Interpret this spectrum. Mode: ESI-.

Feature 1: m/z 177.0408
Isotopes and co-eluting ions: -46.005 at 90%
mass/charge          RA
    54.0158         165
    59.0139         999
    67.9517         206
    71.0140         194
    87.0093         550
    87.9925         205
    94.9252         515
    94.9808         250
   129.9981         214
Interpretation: Fragment formulas: 87.0093 C3H3O3-, 59.0139 C2H3O2-. The ion is C6H9O6-. tR 9.4 min. Energy setting: 40.

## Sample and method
Organism: Mus musculus
Acquired on: Thermo Q Exactive Plus Orbitrap
Material: bone marrow-derived macrophages
Treatment: IL-4
Dose: 20 ng/mL
Time: 16 hours
Genotype: wild type
Run details: chromatography: HILIC; XBridge Amide (100 x 4.6mm, 3.5um)
Dataset: Apolipoprotein E suppresses hyperlipidemia-driven hematopoiesis & inflammation by controlling mitochondrial metabolism
